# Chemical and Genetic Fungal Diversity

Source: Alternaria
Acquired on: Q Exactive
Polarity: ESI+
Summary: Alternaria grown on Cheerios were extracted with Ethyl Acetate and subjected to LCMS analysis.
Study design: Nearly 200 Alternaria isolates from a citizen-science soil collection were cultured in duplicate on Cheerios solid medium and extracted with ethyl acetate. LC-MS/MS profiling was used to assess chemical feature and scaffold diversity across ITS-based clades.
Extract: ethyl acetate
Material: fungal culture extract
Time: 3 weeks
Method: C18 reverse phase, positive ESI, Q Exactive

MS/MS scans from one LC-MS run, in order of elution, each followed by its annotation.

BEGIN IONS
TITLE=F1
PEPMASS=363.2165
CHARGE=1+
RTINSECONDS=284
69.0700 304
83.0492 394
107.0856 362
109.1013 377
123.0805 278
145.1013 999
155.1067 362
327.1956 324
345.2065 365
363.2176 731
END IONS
Likely formula C21H30O5 ([M+H]+, ion C21H31O5+). Estimated probability 0.82.
Fragment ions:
  m/z 363.2176 C21H31O5+ precursor
  m/z 345.2065 C21H29O4+ loss of H2O
  m/z 327.1956 C21H27O3+ loss of 2 H2O
  m/z 155.1067 C9H15O2+
  m/z 145.1013 C11H13+
  m/z 123.0805 C8H11O+
  m/z 109.1013 C8H13+
  m/z 107.0856 C8H11+
  m/z 83.0492 C5H7O+
  m/z 69.0700 C5H9+

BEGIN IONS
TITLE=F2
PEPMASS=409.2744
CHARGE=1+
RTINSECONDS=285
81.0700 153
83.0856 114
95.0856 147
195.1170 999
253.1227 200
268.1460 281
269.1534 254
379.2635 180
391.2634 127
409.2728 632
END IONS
Composition C27H37O3+; not identified further. Estimated probability 0.99.
Fragment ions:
  m/z 409.2728 C27H37O3+ precursor
  m/z 391.2634 C27H35O2+ loss of H2O
  m/z 379.2635 C26H35O2+ loss of CH2O
  m/z 269.1534 C18H21O2+ loss of C9H16O
  m/z 268.1460 C18H20O2+•
  m/z 253.1227 C17H17O2+ loss of C10H20O
  m/z 195.1170 C15H15+
  m/z 95.0856 C7H11+
  m/z 83.0856 C6H11+
  m/z 81.0700 C6H9+

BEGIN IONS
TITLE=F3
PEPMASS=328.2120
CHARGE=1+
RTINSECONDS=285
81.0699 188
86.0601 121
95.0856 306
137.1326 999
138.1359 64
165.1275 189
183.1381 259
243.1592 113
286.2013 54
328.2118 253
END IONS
Composition C17H30NO5+; not identified further. Estimated probability 0.99.
Fragment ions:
  m/z 328.2118 C17H30NO5+ precursor
  m/z 286.2013 C15H28NO4+ loss of C2H2O
  m/z 243.1592 C13H23O4+ loss of C4H7NO
  m/z 183.1381 C11H19O2+ loss of C6H11NO3
  m/z 165.1275 C11H17O+ loss of C6H13NO4
  m/z 137.1326 C10H17+ loss of C7H13NO5
  m/z 95.0856 C7H11+
  m/z 86.0601 C4H8NO+
  m/z 81.0699 C6H9+

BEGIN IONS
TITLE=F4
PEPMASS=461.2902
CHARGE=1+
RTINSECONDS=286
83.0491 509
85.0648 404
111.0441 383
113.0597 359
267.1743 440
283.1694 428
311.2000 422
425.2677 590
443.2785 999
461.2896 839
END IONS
Composition C27H41O6+; not identified further. Likely class: Steroids and steroid derivatives. Estimated probability 0.99.
Fragment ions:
  m/z 461.2896 C27H41O6+ precursor
  m/z 443.2785 C27H39O5+ loss of H2O
  m/z 425.2677 C27H37O4+ loss of 2 H2O
  m/z 311.2000 C21H27O2+ loss of C6H14O4
  m/z 283.1694 C19H23O2+ loss of C8H18O4
  m/z 267.1743 C19H23O+ loss of C8H18O5
  m/z 113.0597 C6H9O2+
  m/z 111.0441 C6H7O2+
  m/z 85.0648 C5H9O+
  m/z 83.0491 C5H7O+

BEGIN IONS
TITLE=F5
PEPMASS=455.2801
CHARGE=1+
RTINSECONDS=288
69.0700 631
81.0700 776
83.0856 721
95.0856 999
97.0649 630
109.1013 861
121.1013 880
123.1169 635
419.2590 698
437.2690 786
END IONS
Unassigned.

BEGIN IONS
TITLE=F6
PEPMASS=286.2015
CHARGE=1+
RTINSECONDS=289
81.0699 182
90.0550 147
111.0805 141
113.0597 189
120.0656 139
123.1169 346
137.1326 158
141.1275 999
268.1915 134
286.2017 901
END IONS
Composition C15H28NO4+; not identified further. Estimated probability 0.99.
Fragment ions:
  m/z 286.2017 C15H28NO4+ precursor
  m/z 268.1915 C15H26NO3+ loss of H2O
  m/z 141.1275 C9H17O+ loss of C6H11NO3
  m/z 137.1326 C10H17+ loss of C5H11NO4
  m/z 120.0656 C4H10NO3+ loss of C11H18O
  m/z 113.0597 C6H9O2+ loss of C9H19NO2
  m/z 111.0805 C7H11O+ loss of C8H17NO3
  m/z 90.0550 C3H8NO2+ loss of C12H20O2
  m/z 81.0699 C6H9+

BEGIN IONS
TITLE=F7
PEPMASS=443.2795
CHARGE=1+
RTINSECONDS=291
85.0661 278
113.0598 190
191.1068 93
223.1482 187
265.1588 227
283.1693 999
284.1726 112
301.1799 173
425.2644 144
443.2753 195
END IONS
Composition C27H39O5+; not identified further. Likely class: Steroids and steroid derivatives. Estimated probability 1.00.
Fragment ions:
  m/z 443.2753 C27H39O5+ precursor
  m/z 301.1799 C19H25O3+ loss of C8H14O2
  m/z 283.1693 C19H23O2+ loss of C8H16O3
  m/z 265.1588 C19H21O+ loss of C8H18O4
  m/z 223.1482 C17H19+
  m/z 191.1068 C12H15O2+
  m/z 113.0598 C6H9O2+

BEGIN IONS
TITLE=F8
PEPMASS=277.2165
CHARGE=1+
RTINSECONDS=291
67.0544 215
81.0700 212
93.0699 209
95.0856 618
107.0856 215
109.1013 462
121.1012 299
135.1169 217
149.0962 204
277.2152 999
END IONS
Composition C18H29O2+; not identified further. Likely class: Fatty Acyls. May be an in-source fragment. Estimated probability 1.00.
Fragment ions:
  m/z 277.2152 C18H29O2+ precursor
  m/z 149.0962 C10H13O+ loss of C8H16O
  m/z 109.1013 C8H13+ loss of C10H16O2
  m/z 107.0856 C8H11+ loss of C10H18O2
  m/z 95.0856 C7H11+ loss of C11H18O2
  m/z 93.0699 C7H9+ loss of C11H20O2
  m/z 81.0700 C6H9+ loss of C12H20O2
  m/z 67.0544 C5H7+

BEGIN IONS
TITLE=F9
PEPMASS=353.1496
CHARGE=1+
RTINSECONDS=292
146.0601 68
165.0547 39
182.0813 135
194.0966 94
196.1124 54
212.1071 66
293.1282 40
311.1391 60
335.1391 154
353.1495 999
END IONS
Likely formula C20H20N2O4 ([M+H]+, ion C20H21N2O4+). Estimated probability 0.89.
Chance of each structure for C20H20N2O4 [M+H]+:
  CC(=O)C1=C(O)C2C3C4C(=O)Nc5cccc(c54)CC3C(C)(C)N2C1=O (in silico) (13%)
  other (87%)
Fragment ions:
  m/z 353.1495 C20H21N2O4+ precursor
  m/z 335.1391 C20H19N2O3+ loss of H2O
  m/z 311.1391 C18H19N2O3+ loss of C2H2O
  m/z 293.1282 C18H17N2O2+ loss of C2H4O2
  m/z 212.1071 C14H14NO+ loss of C6H7NO3
  m/z 196.1124 C14H14N+ loss of C6H7NO4
  m/z 194.0966 C14H12N+ loss of C6H9NO4
  m/z 182.0813 C9H12NO3+ loss of C11H9NO
  m/z 165.0547 C9H9O3+ loss of C11H12N2O
  m/z 146.0601 C9H8NO+

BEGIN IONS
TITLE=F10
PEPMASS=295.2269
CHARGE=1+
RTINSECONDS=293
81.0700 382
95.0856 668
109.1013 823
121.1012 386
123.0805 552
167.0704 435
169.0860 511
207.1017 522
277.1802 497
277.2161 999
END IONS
Likely formula C18H30O3 ([M+H]+, ion C18H31O3+). Estimated probability 0.75.
Fragment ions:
  m/z 277.2161 C18H29O2+ loss of H2O
  m/z 169.0860 C9H13O3+ loss of C9H18
  m/z 167.0704 C9H11O3+ loss of C9H20
  m/z 123.0805 C8H11O+ loss of C10H20O2
  m/z 109.1013 C8H13+ loss of C10H18O3
  m/z 95.0856 C7H11+
  m/z 81.0700 C6H9+

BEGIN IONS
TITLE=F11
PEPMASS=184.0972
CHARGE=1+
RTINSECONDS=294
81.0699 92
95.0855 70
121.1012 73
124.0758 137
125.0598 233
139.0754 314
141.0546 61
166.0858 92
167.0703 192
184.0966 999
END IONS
Composition C9H14NO3+; not identified further. Estimated probability 1.00.
Fragment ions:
  m/z 184.0966 C9H14NO3+ precursor
  m/z 167.0703 C9H11O3+ loss of NH3
  m/z 166.0858 C9H12NO2+ loss of H2O
  m/z 141.0546 C7H9O3+ loss of C2H5N
  m/z 139.0754 C8H11O2+ loss of CH3NO
  m/z 125.0598 C7H9O2+ loss of C2H5NO
  m/z 124.0758 C7H10NO+ loss of C2H4O2
  m/z 95.0855 C7H11+ loss of C2H3NO3
  m/z 81.0699 C6H9+ loss of C3H5NO3

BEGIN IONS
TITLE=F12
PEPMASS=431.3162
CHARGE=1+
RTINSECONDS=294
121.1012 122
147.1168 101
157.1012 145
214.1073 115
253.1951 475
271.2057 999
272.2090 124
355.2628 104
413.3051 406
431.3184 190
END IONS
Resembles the [M+H]+ spectrum of diosgenin (CC1CCC2(OC1)OC1CC3C4CC=C5CC(O)CCC5(C)C4CCC3(C)C1C2C, m/z 415.3207); the precursor differs by +O. Likely C27H42O4, observed as [M+H]+. The link is tentative.
Fragment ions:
  m/z 431.3184 C27H43O4+ precursor
  m/z 271.2057 C19H27O+ loss of C8H16O3
  m/z 253.1951 C19H25+ loss of C8H18O4
  m/z 157.1012 C12H13+

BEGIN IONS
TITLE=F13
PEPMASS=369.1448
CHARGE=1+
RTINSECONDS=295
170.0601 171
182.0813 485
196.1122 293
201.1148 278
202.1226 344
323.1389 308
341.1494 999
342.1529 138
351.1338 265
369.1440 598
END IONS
Likely formula C20H20N2O5 ([M+H]+, ion C20H21N2O5+). Estimated probability 0.92.
Fragment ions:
  m/z 369.1440 C20H21N2O5+ precursor
  m/z 351.1338 C20H19N2O4+ loss of H2O
  m/z 341.1494 C19H21N2O4+ loss of CO
  m/z 323.1389 C19H19N2O3+ loss of CH2O2
  m/z 202.1226 C13H16NO+ loss of C7H5NO4
  m/z 201.1148 C13H15NO+•
  m/z 196.1122 C14H14N+ loss of C6H7NO5
  m/z 182.0813 C9H12NO3+ loss of C11H9NO2
  m/z 170.0601 C11H8NO+ loss of C9H13NO4

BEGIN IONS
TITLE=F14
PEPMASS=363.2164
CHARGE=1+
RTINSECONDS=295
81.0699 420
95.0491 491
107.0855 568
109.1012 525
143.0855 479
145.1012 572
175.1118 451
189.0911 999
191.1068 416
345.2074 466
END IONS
No annotation.

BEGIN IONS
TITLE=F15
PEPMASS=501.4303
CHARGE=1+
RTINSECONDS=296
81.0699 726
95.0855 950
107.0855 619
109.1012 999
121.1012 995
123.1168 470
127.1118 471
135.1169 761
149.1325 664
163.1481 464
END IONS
Level 3: related to the [M+H-H2O]+ ion of Protopanaxadiol, CC(C)=CCCC(C)(O)C1CCC2(C)C1C(O)CC1C3(C)CCC(O)C(C)(C)C3CCC12C, with +C3H6O (+58.0419 Da). That gives C33H57O3+. The scaffold is a hypothesis.
Fragment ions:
  m/z 163.1481 C12H19+
  m/z 149.1325 C11H17+
  m/z 127.1118 C8H15O+
  m/z 109.1012 C8H13+
  m/z 107.0855 C8H11+
  m/z 95.0855 C7H11+
  m/z 81.0699 C6H9+

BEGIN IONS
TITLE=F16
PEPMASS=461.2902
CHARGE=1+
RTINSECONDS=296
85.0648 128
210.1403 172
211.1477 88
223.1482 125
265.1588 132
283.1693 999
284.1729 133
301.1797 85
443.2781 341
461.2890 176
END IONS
Composition C27H41O6+; not identified further. Estimated probability 1.00.
Fragment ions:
  m/z 461.2890 C27H41O6+ precursor
  m/z 443.2781 C27H39O5+ loss of H2O
  m/z 301.1797 C19H25O3+ loss of C8H16O3
  m/z 283.1693 C19H23O2+ loss of C8H18O4
  m/z 223.1482 C17H19+
  m/z 211.1477 C16H19+
  m/z 210.1403 C16H18+•
  m/z 85.0648 C5H9O+

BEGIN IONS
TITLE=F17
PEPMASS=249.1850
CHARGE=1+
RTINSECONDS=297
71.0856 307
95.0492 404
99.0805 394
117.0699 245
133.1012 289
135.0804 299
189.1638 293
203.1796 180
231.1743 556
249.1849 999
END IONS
Composition C16H25O2+; not identified further. Estimated probability 1.00.
Fragment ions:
  m/z 249.1849 C16H25O2+ precursor
  m/z 231.1743 C16H23O+ loss of H2O
  m/z 203.1796 C15H23+ loss of CH2O2
  m/z 189.1638 C14H21+ loss of C2H4O2
  m/z 135.0804 C9H11O+ loss of C7H14O
  m/z 117.0699 C9H9+ loss of C7H16O2
  m/z 99.0805 C6H11O+ loss of C10H14O
  m/z 95.0492 C6H7O+ loss of C10H18O
  m/z 71.0856 C5H11+ loss of C11H14O2

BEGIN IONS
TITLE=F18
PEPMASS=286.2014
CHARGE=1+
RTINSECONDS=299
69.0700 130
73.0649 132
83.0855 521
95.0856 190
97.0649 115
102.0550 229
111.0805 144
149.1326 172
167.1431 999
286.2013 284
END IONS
Composition C15H28NO4+; not identified further. Estimated probability 0.99.
Fragment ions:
  m/z 286.2013 C15H28NO4+ precursor
  m/z 167.1431 C11H19O+ loss of C4H9NO3
  m/z 149.1326 C11H17+ loss of C4H11NO4
  m/z 111.0805 C7H11O+ loss of C8H17NO3
  m/z 102.0550 C4H8NO2+ loss of C11H20O2
  m/z 97.0649 C6H9O+ loss of C9H19NO3
  m/z 95.0856 C7H11+ loss of C8H17NO4
  m/z 83.0855 C6H11+
  m/z 73.0649 C4H9O+
  m/z 69.0700 C5H9+

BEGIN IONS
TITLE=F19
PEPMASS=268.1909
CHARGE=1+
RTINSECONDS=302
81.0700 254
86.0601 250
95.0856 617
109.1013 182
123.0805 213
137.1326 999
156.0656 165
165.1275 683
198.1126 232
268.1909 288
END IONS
Composition C15H26NO3+; not identified further. Estimated probability 1.00.
Fragment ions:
  m/z 268.1909 C15H26NO3+ precursor
  m/z 198.1126 C10H16NO3+ loss of C5H10
  m/z 165.1275 C11H17O+ loss of C4H9NO2
  m/z 156.0656 C7H10NO3+ loss of C8H16
  m/z 137.1326 C10H17+ loss of C5H9NO3
  m/z 123.0805 C8H11O+ loss of C7H15NO2
  m/z 109.1013 C8H13+ loss of C7H13NO3
  m/z 95.0856 C7H11+ loss of C8H15NO3
  m/z 86.0601 C4H8NO+ loss of C11H18O2
  m/z 81.0700 C6H9+ loss of C9H17NO3

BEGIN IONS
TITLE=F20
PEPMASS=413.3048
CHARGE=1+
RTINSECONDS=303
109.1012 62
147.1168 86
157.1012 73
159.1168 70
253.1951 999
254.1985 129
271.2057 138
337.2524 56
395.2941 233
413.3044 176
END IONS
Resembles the [M+H-H2O]+ spectrum of diosgenin (CC1CCC2(OC1)OC1CC3C4CC=C5CC(O)CCC5(C)C4CCC3(C)C1C2C, m/z 397.3101); the precursor differs by +O. Ion formula C27H41O3+. The link is tentative.
Fragment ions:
  m/z 413.3044 C27H41O3+ precursor
  m/z 395.2941 C27H39O2+ loss of H2O
  m/z 271.2057 C19H27O+ loss of C8H14O2
  m/z 253.1951 C19H25+ loss of C8H16O3
  m/z 159.1168 C12H15+
  m/z 157.1012 C12H13+
  m/z 109.1012 C8H13+

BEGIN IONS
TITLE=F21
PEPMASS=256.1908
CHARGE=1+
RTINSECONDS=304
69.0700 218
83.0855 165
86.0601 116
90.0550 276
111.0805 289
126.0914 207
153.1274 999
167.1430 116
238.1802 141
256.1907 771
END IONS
Composition C14H26NO3+; not identified further. Estimated probability 1.00.
Fragment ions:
  m/z 256.1907 C14H26NO3+ precursor
  m/z 238.1802 C14H24NO2+ loss of H2O
  m/z 167.1430 C11H19O+ loss of C3H7NO2
  m/z 153.1274 C10H17O+ loss of C4H9NO2
  m/z 126.0914 C7H12NO+ loss of C7H14O2
  m/z 111.0805 C7H11O+ loss of C7H15NO2
  m/z 90.0550 C3H8NO2+ loss of C11H18O
  m/z 86.0601 C4H8NO+ loss of C10H18O2
  m/z 83.0855 C6H11+ loss of C8H15NO3
  m/z 69.0700 C5H9+ loss of C9H17NO3

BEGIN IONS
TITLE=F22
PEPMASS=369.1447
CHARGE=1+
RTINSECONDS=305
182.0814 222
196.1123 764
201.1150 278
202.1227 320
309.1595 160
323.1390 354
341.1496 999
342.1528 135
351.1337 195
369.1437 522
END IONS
Likely formula C20H20N2O5 ([M+H]+, ion C20H21N2O5+). Estimated probability 0.91.
Fragment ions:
  m/z 369.1437 C20H21N2O5+ precursor
  m/z 351.1337 C20H19N2O4+ loss of H2O
  m/z 341.1496 C19H21N2O4+ loss of CO
  m/z 323.1390 C19H19N2O3+ loss of CH2O2
  m/z 202.1227 C13H16NO+ loss of C7H5NO4
  m/z 201.1150 C13H15NO+•
  m/z 196.1123 C14H14N+ loss of C6H7NO5
  m/z 182.0814 C9H12NO3+ loss of C11H9NO2

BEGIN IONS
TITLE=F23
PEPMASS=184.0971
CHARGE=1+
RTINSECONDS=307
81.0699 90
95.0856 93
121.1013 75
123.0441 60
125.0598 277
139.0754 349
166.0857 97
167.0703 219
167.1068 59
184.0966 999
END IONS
Composition C9H14NO3+; not identified further. Estimated probability 1.00.
Fragment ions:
  m/z 184.0966 C9H14NO3+ precursor
  m/z 167.0703 C9H11O3+ loss of NH3
  m/z 166.0857 C9H12NO2+ loss of H2O
  m/z 139.0754 C8H11O2+ loss of CH3NO
  m/z 125.0598 C7H9O2+ loss of C2H5NO
  m/z 123.0441 C7H7O2+ loss of C2H7NO
  m/z 95.0856 C7H11+ loss of C2H3NO3
  m/z 81.0699 C6H9+ loss of C3H5NO3

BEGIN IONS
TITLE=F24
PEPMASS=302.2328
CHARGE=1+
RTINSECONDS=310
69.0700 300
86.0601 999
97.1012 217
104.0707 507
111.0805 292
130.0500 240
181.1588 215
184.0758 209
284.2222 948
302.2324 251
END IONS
Likely formula C16H31NO4 ([M+H]+, ion C16H32NO4+). Likely class: Carboxylic acids and derivatives. Estimated probability 0.98.
Fragment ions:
  m/z 302.2324 C16H32NO4+ precursor
  m/z 284.2222 C16H30NO3+ loss of H2O
  m/z 181.1588 C12H21O+ loss of C4H11NO3
  m/z 130.0500 C5H8NO3+ loss of C11H24O
  m/z 111.0805 C7H11O+ loss of C9H21NO3
  m/z 104.0707 C4H10NO2+ loss of C12H22O2
  m/z 97.1012 C7H13+
  m/z 86.0601 C4H8NO+
  m/z 69.0700 C5H9+

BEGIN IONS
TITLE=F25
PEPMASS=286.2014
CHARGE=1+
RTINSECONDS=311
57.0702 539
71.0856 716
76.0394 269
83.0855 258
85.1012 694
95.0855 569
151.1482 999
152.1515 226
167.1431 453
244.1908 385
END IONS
Composition C15H28NO4+; not identified further. Estimated probability 1.00.
Fragment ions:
  m/z 244.1908 C13H26NO3+ loss of C2H2O
  m/z 167.1431 C11H19O+ loss of C4H9NO3
  m/z 151.1482 C11H19+ loss of C4H9NO4
  m/z 95.0855 C7H11+ loss of C8H17NO4
  m/z 85.1012 C6H13+
  m/z 83.0855 C6H11+
  m/z 76.0394 C2H6NO2+
  m/z 71.0856 C5H11+
  m/z 57.0702 C4H9+

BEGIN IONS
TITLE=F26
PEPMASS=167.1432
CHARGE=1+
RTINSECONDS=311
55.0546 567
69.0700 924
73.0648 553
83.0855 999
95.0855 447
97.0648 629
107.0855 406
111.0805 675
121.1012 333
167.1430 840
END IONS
Composition C11H19O+; not identified further. Estimated probability 1.00.
Fragment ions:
  m/z 167.1430 C11H19O+ precursor
  m/z 111.0805 C7H11O+ loss of C4H8
  m/z 107.0855 C8H11+ loss of C3H8O
  m/z 97.0648 C6H9O+ loss of C5H10
  m/z 95.0855 C7H11+ loss of C4H8O
  m/z 83.0855 C6H11+ loss of C5H8O
  m/z 73.0648 C4H9O+ loss of C7H10
  m/z 69.0700 C5H9+ loss of C6H10O
  m/z 55.0546 C4H7+ loss of C7H12O

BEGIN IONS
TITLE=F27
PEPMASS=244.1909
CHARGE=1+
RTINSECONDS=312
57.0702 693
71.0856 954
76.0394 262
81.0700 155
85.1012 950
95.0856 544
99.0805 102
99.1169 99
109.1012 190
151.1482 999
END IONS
Composition C13H26NO3+; not identified further. Likely class: Carboxylic acids and derivatives. Estimated probability 1.00.
Fragment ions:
  m/z 151.1482 C11H19+ loss of C2H7NO3
  m/z 109.1012 C8H13+ loss of C5H13NO3
  m/z 99.1169 C7H15+ loss of C6H11NO3
  m/z 99.0805 C6H11O+ loss of C7H15NO2
  m/z 95.0856 C7H11+ loss of C6H15NO3
  m/z 85.1012 C6H13+ loss of C7H13NO3
  m/z 81.0700 C6H9+ loss of C7H17NO3
  m/z 76.0394 C2H6NO2+ loss of C11H20O
  m/z 71.0856 C5H11+ loss of C8H15NO3
  m/z 57.0702 C4H9+ loss of C9H17NO3

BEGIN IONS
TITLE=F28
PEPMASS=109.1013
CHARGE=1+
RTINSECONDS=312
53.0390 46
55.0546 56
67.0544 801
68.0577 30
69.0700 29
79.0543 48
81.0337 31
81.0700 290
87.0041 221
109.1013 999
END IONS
Composition C8H13+; not identified further. Estimated probability 1.00.
Fragment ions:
  m/z 109.1013 C8H13+ precursor
  m/z 81.0700 C6H9+ loss of C2H4
  m/z 79.0543 C6H7+ loss of C2H6
  m/z 67.0544 C5H7+ loss of C3H6
  m/z 55.0546 C4H7+ loss of C4H6
  m/z 53.0390 C4H5+ loss of C4H8

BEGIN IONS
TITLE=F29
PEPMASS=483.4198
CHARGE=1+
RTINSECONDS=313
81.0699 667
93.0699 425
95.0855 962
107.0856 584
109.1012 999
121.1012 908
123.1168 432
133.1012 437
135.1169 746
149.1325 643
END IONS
Level 3: related to the [M+H-2H2O]+ ion of Protopanaxadiol, CC(C)=CCCC(C)(O)C1CCC2(C)C1C(O)CC1C3(C)CCC(O)C(C)(C)C3CCC12C, with +C3H6O (+58.0419 Da). Ion formula C33H55O2+. The link is tentative.
Fragment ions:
  m/z 149.1325 C11H17+
  m/z 109.1012 C8H13+
  m/z 107.0856 C8H11+
  m/z 95.0855 C7H11+
  m/z 93.0699 C7H9+
  m/z 81.0699 C6H9+

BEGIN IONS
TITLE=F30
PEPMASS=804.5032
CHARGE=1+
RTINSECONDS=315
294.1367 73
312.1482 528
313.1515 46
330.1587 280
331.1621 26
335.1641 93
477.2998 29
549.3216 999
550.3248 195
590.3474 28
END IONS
No annotation.

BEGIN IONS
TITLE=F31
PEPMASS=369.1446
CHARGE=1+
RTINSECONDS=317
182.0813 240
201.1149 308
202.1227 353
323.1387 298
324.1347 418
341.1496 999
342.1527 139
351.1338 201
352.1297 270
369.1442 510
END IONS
Likely formula C20H20N2O5 ([M+H]+, ion C20H21N2O5+). Estimated probability 0.90.
Fragment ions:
  m/z 369.1442 C20H21N2O5+ precursor
  m/z 351.1338 C20H19N2O4+ loss of H2O
  m/z 341.1496 C19H21N2O4+ loss of CO
  m/z 323.1387 C19H19N2O3+ loss of CH2O2
  m/z 202.1227 C13H16NO+ loss of C7H5NO4
  m/z 201.1149 C13H15NO+•
  m/z 182.0813 C9H12NO3+ loss of C11H9NO2

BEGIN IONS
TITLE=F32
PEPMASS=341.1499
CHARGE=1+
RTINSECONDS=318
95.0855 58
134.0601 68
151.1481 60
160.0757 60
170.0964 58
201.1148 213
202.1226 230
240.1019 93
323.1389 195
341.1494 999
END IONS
Composition C19H21N2O4+; not identified further. Estimated probability 1.00.
Fragment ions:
  m/z 341.1494 C19H21N2O4+ precursor
  m/z 323.1389 C19H19N2O3+ loss of H2O
  m/z 240.1019 C15H14NO2+ loss of C4H7NO2
  m/z 202.1226 C13H16NO+ loss of C6H5NO3
  m/z 201.1148 C13H15NO+•
  m/z 170.0964 C12H12N+ loss of C7H9NO4
  m/z 160.0757 C10H10NO+ loss of C9H11NO3
  m/z 134.0601 C8H8NO+
  m/z 95.0855 C7H11+

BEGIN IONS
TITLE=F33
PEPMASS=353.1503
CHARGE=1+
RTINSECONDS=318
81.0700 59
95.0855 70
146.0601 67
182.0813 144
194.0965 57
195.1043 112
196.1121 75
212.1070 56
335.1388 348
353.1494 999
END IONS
Likely formula C20H20N2O4 ([M+H]+, ion C20H21N2O4+). Estimated probability 0.91.
Chance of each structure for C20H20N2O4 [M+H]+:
  Chrundudine C, CC(=O)C1=C(O)C2C3c4c[nH]c5cccc(c45)C(O)C3C(C)(C)N2C1=O (13%)
  other (87%)
Fragment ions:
  m/z 353.1494 C20H21N2O4+ precursor
  m/z 335.1388 C20H19N2O3+ loss of H2O
  m/z 212.1070 C14H14NO+ loss of C6H7NO3
  m/z 196.1121 C14H14N+ loss of C6H7NO4
  m/z 195.1043 C14H13N+•
  m/z 194.0965 C14H12N+ loss of C6H9NO4
  m/z 182.0813 C9H12NO3+ loss of C11H9NO
  m/z 146.0601 C9H8NO+
  m/z 95.0855 C7H11+
  m/z 81.0700 C6H9+

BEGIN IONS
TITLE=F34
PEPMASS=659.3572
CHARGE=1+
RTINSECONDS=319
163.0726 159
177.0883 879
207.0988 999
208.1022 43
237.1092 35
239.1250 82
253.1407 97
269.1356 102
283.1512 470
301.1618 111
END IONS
No confident match or formula.

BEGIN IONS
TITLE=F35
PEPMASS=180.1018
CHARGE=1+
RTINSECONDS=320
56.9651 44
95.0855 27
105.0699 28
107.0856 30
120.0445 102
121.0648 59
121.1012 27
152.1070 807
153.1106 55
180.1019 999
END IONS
Likely formula C10H13NO2 ([M+H]+, ion C10H14NO2+). Estimated probability 0.92.
Chance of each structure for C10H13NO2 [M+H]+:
  fusaric acid, CCCCc1ccc(C(=O)O)nc1 (48%)
  other (52%)
Fragment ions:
  m/z 180.1019 C10H14NO2+ precursor
  m/z 152.1070 C9H14NO+ loss of CO
  m/z 121.0648 C8H9O+ loss of C2H5NO
  m/z 120.0445 C7H6NO+ loss of C3H8O

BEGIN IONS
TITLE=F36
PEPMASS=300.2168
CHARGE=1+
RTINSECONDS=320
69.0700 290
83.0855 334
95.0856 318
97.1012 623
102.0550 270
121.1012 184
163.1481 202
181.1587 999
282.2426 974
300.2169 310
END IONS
Composition C16H30NO4+; not identified further. Estimated probability 1.00.
Fragment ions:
  m/z 300.2169 C16H30NO4+ precursor
  m/z 181.1587 C12H21O+ loss of C4H9NO3
  m/z 163.1481 C12H19+ loss of C4H11NO4
  m/z 102.0550 C4H8NO2+ loss of C12H22O2
  m/z 97.1012 C7H13+
  m/z 95.0856 C7H11+
  m/z 83.0855 C6H11+
  m/z 69.0700 C5H9+

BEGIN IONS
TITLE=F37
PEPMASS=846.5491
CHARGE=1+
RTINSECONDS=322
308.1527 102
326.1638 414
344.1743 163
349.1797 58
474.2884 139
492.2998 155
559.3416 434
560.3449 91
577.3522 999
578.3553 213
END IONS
No annotation.

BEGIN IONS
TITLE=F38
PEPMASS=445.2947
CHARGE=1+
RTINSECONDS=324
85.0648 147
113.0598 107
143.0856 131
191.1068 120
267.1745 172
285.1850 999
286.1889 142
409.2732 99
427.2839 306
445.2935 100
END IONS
Composition C27H41O5+; not identified further. Likely class: Steroids and steroid derivatives. Estimated probability 1.00.
Fragment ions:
  m/z 445.2935 C27H41O5+ precursor
  m/z 427.2839 C27H39O4+ loss of H2O
  m/z 409.2732 C27H37O3+ loss of 2 H2O
  m/z 285.1850 C19H25O2+ loss of C8H16O3
  m/z 267.1745 C19H23O+ loss of C8H18O4
  m/z 191.1068 C12H15O2+
  m/z 143.0856 C11H11+
  m/z 113.0598 C6H9O2+
  m/z 85.0648 C5H9O+
